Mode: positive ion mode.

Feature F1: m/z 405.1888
345.169 999 C20H25O5+ loss of C2H4O2
261.112 928 C15H17O4+
303.158 881 C18H23O4+
303.122 870 C17H19O5+
275.126 594 C16H19O4+
205.048 574 C11H9O4+
219.064 379 C12H11O4+
317.173 290 C19H25O4+ loss of C3H4O3
387.181 256 C22H27O6+ loss of H2O
405.191 244 C22H29O7+ precursor
233.082 215 C13H13O4+
346.173 202
304.123 194
247.053 180
195.027 176 C9H7O5+
273.113 172 C16H17O4+
327.157 171 C20H23O4+ loss of C2H6O3
223.056 167
-> Ion C22H29O7+, likely [M+H]+ of C22H28O7; structure open. Likely class: Benzopyrans. (p = 0.97). tR 208 s.

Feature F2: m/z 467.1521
203.032 999 C11H7O4+
305.101 692 C16H17O6+
287.091 226 C16H15O5+
202.024 176
306.105 159
201.016 116
204.036 112
147.042 110
159.045 55 C10H7O2+
97.026 44
173.021 41
200.993 38
175.036 36
307.110 34
85.028 32
306.062 31
182.064 31
288.096 31
-> Ion C22H27O11+, likely [M+H]+ of C22H26O11; structure open. Likely class: Coumarins and derivatives. (p = 0.96). tR 140 s.
Structure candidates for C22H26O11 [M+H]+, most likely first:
  CC(C)(OC1OC(CO)C(O)C(O)C1O)C(O)COc1c2ccoc2cc2oc(=O)ccc12: 0.27
  CC(C)(OC1OC(CO)C(O)C(O)C1O)C(O)COc1c2occc2cc2ccc(=O)oc12: 0.04
  other: 0.69

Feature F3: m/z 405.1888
303.121 999 C17H19O5+
345.167 816 C20H25O5+ loss of C2H4O2
261.109 468 C15H17O4+
275.124 359
205.047 244
303.158 201 C18H23O4+
273.114 172 C16H17O4+
245.079 156 C14H13O4+
304.127 145
219.062 132
387.182 118 C22H27O6+ loss of H2O
233.078 109 C13H13O4+
195.026 108
217.047 107 C12H9O4+
276.128 104
346.172 102
223.061 102 C11H11O5+
317.172 102 C19H25O4+ loss of C3H4O3
-> Ion C22H29O7+, likely [M+H]+ of C22H28O7; structure open. Likely class: Benzopyrans. (p = 0.98). tR 242 s.

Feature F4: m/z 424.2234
199.015 999 C9H8ClO3+
197.003 230
200.019 127
201.020 127
177.164 114 C13H21+
389.185 112 C23H30ClO3+ loss of H2O + NH3
135.116 89 C10H15+
121.100 80 C9H13+
239.045 80 C12H12ClO3+
119.080 74
365.191 73 C21H30ClO3+ loss of C2H5NO
107.090 72
213.028 68
361.186 66
255.129 62
198.895 58
268.196 58
295.076 58 C15H16ClO4+
-> Ion formula C23H35ClNO4+; adduct and structure open. (p = 0.96). tR 259 s.

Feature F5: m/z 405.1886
345.170 999 C20H25O5+ loss of C2H4O2
303.121 615 C17H19O5+
261.111 589 C15H17O4+
205.050 480 C11H9O4+
303.159 477 C18H23O4+
275.127 444 C16H19O4+
387.178 293 C22H27O6+ loss of H2O
219.066 288 C12H11O4+
233.079 281 C13H13O4+
317.173 245 C19H25O4+ loss of C3H4O3
223.058 212 C11H11O5+
327.163 187 C20H23O4+ loss of C2H6O3
217.049 186 C12H9O4+
245.079 144 C14H13O4+
346.165 141
195.029 136 C9H7O5+
177.018 135 C9H5O4+
237.069 130
-> Ion C22H29O7+, likely [M+H]+ of C22H28O7; structure open. Likely class: Benzopyrans. (p = 0.97). tR 207 s.

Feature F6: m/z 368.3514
282.313 999 C19H40N+ loss of C4H6O2
283.319 234
327.338 111
326.330 101
79.021 68
235.893 66
308.348 66
172.168 54 C10H22NO+
70.063 53
368.350 53 C23H46NO2+ precursor
236.034 49
242.010 40
298.312 39
-> Ion formula C23H46NO2+; adduct and structure open. (p = 0.99). tR 344 s.

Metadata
Acquired on: Maxis II HD Bruker q-TOF
Material: 2-(2-acetyl-3-hydroxy-5-methoxyphenyl)acetic acid
Run type: standard
Study: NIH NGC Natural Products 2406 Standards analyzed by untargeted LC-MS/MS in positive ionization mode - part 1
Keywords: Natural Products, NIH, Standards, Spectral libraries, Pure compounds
